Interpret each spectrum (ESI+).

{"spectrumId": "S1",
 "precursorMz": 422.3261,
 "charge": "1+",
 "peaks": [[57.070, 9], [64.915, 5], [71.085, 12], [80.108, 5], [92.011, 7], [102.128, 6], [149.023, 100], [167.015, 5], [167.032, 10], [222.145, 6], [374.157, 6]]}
C25H44NO4+; most likely C25H40O4 as [M+NH4]+. No structure assigned. Confidence 0.92. Retention 29.3 min. CE 30.
Fragment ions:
  57.070 C4H9+
  71.085 C5H11+
  149.023 C8H5O3+

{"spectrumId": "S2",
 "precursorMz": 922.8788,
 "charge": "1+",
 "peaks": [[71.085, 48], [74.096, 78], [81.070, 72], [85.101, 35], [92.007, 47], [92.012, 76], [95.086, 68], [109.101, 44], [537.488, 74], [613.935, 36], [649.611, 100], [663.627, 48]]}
The ion is C58H116NO6+. Class: Glycerolipids. Confidence 0.99. Retention 29.4 min. CE 30.
Fragment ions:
  71.085 C5H11+
  81.070 C6H9+
  85.101 C6H13+
  95.086 C7H11+
  109.101 C8H13+
  537.488 C34H65O4+
  649.611 C42H81O4+
  663.627 C43H83O4+

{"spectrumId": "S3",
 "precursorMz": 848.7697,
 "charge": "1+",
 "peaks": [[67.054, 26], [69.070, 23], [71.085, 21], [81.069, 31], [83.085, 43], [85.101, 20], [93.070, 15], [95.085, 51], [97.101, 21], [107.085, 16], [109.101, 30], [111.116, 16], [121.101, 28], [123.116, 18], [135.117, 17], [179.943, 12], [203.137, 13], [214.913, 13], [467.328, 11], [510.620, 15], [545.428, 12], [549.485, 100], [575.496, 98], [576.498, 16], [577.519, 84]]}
C53H102NO6+; most likely C53H98O6 as [M+NH4]+. No structure assigned. Confidence 0.96. Retention 29.4 min. CE 30.
Fragment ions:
  67.054 C5H7+
  69.070 C5H9+
  71.085 C5H11+
  81.069 C6H9+
  83.085 C6H11+
  85.101 C6H13+
  93.070 C7H9+
  95.085 C7H11+
  97.101 C7H13+
  107.085 C8H11+
  109.101 C8H13+
  111.116 C8H15+
  121.101 C9H13+
  123.116 C9H15+
  135.117 C10H15+
  549.485 C35H65O4+
  577.519 C37H69O4+

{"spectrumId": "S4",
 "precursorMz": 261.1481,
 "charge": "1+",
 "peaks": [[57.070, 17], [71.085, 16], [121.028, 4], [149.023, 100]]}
The ion is C16H21O3+. Class: Benzene and substituted derivatives. Confidence 1.00. Retention 29.4 min. CE 30.
Fragment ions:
  57.070 C4H9+
  71.085 C5H11+ (C11H10O3 lost)
  149.023 C8H5O3+ (C8H16 lost)

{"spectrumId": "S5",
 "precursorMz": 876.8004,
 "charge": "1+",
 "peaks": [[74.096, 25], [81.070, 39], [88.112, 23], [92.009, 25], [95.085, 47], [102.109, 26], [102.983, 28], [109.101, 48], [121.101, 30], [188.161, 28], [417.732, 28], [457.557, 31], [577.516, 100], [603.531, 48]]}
The ion is C55H106NO6+. Class: Glycerolipids. Confidence 1.00. Retention 29.4 min. CE 30.
Fragment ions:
  81.070 C6H9+
  95.085 C7H11+
  109.101 C8H13+
  121.101 C9H13+
  577.516 C37H69O4+
  603.531 C39H71O4+

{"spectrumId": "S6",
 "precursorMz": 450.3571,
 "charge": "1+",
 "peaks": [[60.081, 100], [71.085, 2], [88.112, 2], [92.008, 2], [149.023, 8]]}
The ion is C27H48NO4+. Confidence 0.97. Retention 29.4 min. CE 30.
Fragment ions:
  60.081 C3H10N+
  149.023 C8H5O3+

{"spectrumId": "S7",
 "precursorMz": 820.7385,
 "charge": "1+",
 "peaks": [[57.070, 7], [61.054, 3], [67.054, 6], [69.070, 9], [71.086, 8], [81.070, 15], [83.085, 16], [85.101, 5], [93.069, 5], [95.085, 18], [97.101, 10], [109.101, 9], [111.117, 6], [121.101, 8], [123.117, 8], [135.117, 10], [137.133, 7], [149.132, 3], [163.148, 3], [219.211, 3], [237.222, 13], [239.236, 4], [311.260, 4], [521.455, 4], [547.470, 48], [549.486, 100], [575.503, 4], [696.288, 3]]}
[M+NH4]+ of TG 48:2, C51H94O6 (rule-based lipid annotation). Retention 29.4 min. CE 30.
Fragment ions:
  57.070 C4H9+
  67.054 C5H7+
  69.070 C5H9+
  71.086 C5H11+
  81.070 C6H9+
  83.085 C6H11+
  85.101 C6H13+
  93.069 C7H9+
  95.085 C7H11+
  97.101 C7H13+
  109.101 C8H13+
  111.117 C8H15+
  121.101 C9H13+
  123.117 C9H15+
  135.117 C10H15+
  137.133 C10H17+
  547.470 C35H63O4+
  549.486 C35H65O4+
  575.503 C37H67O4+

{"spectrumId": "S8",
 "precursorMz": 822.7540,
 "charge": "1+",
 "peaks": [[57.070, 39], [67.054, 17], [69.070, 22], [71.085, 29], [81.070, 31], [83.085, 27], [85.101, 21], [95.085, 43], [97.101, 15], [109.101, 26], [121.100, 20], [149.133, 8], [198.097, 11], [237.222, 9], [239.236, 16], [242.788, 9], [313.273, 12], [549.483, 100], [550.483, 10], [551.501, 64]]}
triacylglycerol; TG 48:1; C51H96O6; [M+NH4]+. Retention 29.4 min. CE 30.
Fragment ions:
  57.070 C4H9+
  67.054 C5H7+
  69.070 C5H9+
  71.085 C5H11+
  81.070 C6H9+
  83.085 C6H11+
  85.101 C6H13+
  95.085 C7H11+
  97.101 C7H13+
  109.101 C8H13+
  121.100 C9H13+
  149.133 C11H17+
  198.097 C6H16NO6+
  239.236 C16H31O+
  313.273 C19H37O3+
  550.483 C34H64NO4+
  551.501 C35H67O4+

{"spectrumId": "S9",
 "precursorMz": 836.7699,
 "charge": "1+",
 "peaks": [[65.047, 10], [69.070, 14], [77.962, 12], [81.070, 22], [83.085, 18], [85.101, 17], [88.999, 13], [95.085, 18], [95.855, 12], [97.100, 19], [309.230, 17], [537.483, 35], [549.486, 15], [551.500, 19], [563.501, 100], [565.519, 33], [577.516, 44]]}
Level 3: TG 49:1 | C52H98O6 | [M+NH4]+. Retention 29.4 min. CE 30.
Fragment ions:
  69.070 C5H9+
  81.070 C6H9+
  83.085 C6H11+
  85.101 C6H13+
  95.085 C7H11+
  97.100 C7H13+
  309.230 C18H31NO3+•
  549.486 C35H65O4+
  551.500 C35H67O4+
  563.501 C36H67O4+
  565.519 C36H69O4+
  577.516 C37H69O4+

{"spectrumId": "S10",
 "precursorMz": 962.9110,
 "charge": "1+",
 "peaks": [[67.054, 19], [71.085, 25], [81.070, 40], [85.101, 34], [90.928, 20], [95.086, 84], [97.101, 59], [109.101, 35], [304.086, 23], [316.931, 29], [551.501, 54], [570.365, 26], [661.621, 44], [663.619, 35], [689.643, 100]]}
Level 3: TG 58:1 | C61H116O6 | [M+NH4]+. Retention 29.4 min. CE 30.
Fragment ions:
  67.054 C5H7+
  71.085 C5H11+
  81.070 C6H9+
  85.101 C6H13+
  95.086 C7H11+
  97.101 C7H13+
  109.101 C8H13+
  551.501 C35H67O4+
  689.643 C45H85O4+

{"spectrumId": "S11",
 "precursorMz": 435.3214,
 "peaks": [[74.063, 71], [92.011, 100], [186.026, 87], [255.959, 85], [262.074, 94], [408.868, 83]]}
No confident match or formula. Retention 29.5 min. CE 30.

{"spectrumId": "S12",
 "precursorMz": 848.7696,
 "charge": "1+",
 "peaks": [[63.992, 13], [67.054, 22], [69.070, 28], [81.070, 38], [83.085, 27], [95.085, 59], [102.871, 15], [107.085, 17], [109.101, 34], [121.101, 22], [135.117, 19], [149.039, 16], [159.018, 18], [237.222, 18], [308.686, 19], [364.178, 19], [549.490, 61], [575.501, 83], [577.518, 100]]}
triacylglycerol; TG 50:2; C53H98O6; [M+NH4]+. Retention 29.5 min. CE 30.
Fragment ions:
  67.054 C5H7+
  69.070 C5H9+
  81.070 C6H9+
  83.085 C6H11+
  95.085 C7H11+
  107.085 C8H11+
  109.101 C8H13+
  121.101 C9H13+
  135.117 C10H15+
  575.501 C37H67O4+
  577.518 C37H69O4+

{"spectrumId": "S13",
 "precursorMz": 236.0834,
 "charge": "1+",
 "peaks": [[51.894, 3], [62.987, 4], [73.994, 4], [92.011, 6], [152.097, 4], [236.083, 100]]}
No annotation. Retention 29.5 min. CE 30.

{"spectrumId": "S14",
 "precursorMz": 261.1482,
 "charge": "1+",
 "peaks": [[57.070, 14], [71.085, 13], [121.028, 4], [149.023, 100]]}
The ion is C16H21O3+. Confidence 1.00. Retention 29.5 min. CE 30.
Fragment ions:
  57.070 C4H9+
  71.085 C5H11+ (C11H10O3 lost)
  149.023 C8H5O3+ (C8H16 lost)

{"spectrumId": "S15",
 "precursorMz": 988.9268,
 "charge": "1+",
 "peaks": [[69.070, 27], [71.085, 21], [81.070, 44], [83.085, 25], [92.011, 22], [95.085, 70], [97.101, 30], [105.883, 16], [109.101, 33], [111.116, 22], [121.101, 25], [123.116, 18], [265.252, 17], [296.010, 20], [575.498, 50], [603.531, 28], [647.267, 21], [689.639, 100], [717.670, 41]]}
Lipid: TG 60:2 (C63H118O6, [M+NH4]+). Retention 29.5 min. CE 30.
Fragment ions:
  69.070 C5H9+
  71.085 C5H11+
  81.070 C6H9+
  83.085 C6H11+
  95.085 C7H11+
  97.101 C7H13+
  109.101 C8H13+
  111.116 C8H15+
  121.101 C9H13+
  123.116 C9H15+
  265.252 C18H33O+

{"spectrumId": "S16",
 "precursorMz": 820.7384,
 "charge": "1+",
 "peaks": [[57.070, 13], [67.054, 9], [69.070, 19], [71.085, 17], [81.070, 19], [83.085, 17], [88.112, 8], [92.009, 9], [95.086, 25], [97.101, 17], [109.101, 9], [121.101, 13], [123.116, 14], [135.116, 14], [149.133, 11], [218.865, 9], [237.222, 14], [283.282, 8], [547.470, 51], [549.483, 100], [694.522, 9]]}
Lipid: TG 48:2 (C51H94O6, [M+NH4]+). Retention 29.5 min. CE 30.
Fragment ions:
  57.070 C4H9+
  67.054 C5H7+
  69.070 C5H9+
  71.085 C5H11+
  81.070 C6H9+
  83.085 C6H11+
  88.112 C5H14N+
  95.086 C7H11+
  97.101 C7H13+
  109.101 C8H13+
  121.101 C9H13+
  123.116 C9H15+
  135.116 C10H15+
  547.470 C35H63O4+

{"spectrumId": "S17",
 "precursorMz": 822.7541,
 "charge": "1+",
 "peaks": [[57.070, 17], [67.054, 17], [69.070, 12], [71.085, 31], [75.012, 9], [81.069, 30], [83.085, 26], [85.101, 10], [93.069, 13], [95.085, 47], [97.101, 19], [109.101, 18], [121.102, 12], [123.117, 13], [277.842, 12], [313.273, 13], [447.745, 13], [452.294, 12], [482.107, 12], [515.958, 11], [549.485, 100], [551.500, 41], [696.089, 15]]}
Level 3: TG 48:1 | C51H96O6 | [M+NH4]+. Sum composition; the individual chains are not resolved. Retention 29.5 min. CE 30.
Fragment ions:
  57.070 C4H9+
  67.054 C5H7+
  69.070 C5H9+
  71.085 C5H11+
  81.069 C6H9+
  83.085 C6H11+
  85.101 C6H13+
  93.069 C7H9+
  95.085 C7H11+
  97.101 C7H13+
  109.101 C8H13+
  123.117 C9H15+
  313.273 C19H37O3+
  549.485 C35H65O4+
  551.500 C35H67O4+

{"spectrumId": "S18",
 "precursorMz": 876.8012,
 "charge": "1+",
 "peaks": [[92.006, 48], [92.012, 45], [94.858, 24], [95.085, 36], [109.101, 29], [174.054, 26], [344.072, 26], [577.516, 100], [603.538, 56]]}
The ion is C55H106NO6+. Confidence 0.98. Retention 29.5 min. CE 30.
Fragment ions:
  95.085 C7H11+
  109.101 C8H13+
  174.054 C10H8NO2+
  577.516 C37H69O4+

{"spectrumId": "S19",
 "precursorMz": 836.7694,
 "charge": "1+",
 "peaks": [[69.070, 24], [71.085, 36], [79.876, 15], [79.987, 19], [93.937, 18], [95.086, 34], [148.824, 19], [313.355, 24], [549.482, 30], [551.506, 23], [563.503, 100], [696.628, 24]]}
C52H102NO6+; most likely C52H98O6 as [M+NH4]+. No structure assigned. Class: Glycerolipids. Confidence 1.00. Retention 29.5 min. CE 30.
Fragment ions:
  69.070 C5H9+
  71.085 C5H11+
  95.086 C7H11+
  563.503 C36H67O4+

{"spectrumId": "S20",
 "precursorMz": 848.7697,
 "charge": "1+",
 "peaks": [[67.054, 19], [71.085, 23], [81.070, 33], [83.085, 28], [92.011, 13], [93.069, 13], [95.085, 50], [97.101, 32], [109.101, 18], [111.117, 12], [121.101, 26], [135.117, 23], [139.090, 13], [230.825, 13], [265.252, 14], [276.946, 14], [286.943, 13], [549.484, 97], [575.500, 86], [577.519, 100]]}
Level 3: TG 50:2 | C53H98O6 | [M+NH4]+. Only the total of carbons and double bonds is known. Retention 29.6 min. CE 30.
Fragment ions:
  67.054 C5H7+
  71.085 C5H11+
  81.070 C6H9+
  83.085 C6H11+
  93.069 C7H9+
  95.085 C7H11+
  97.101 C7H13+
  109.101 C8H13+
  111.117 C8H15+
  121.101 C9H13+
  135.117 C10H15+
  265.252 C18H33O+
  575.500 C37H67O4+
  577.519 C37H69O4+

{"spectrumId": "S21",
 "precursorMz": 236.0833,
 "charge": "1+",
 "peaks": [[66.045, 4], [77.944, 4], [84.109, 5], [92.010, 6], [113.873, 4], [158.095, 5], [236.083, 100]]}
Unassigned. Retention 29.6 min. CE 30.

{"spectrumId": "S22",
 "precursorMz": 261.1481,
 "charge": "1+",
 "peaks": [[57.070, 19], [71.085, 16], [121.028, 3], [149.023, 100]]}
The ion is C16H21O3+. Class: Benzene and substituted derivatives. Confidence 1.00. Retention 29.6 min. CE 30.
Fragment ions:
  57.070 C4H9+
  71.085 C5H11+ (C11H10O3 lost)
  149.023 C8H5O3+ (C8H16 lost)

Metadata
Organism: Mus musculus
Acquired on: Thermo Q Exactive Orbitrap
Dose: 100 uM
Genotype: wild type
Treatment: even-chain fatty acid mix (FA 16:0, FA 16:1(9Z))
Material: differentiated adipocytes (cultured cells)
Time: 96 h
Strain: 3T3-L1
Study: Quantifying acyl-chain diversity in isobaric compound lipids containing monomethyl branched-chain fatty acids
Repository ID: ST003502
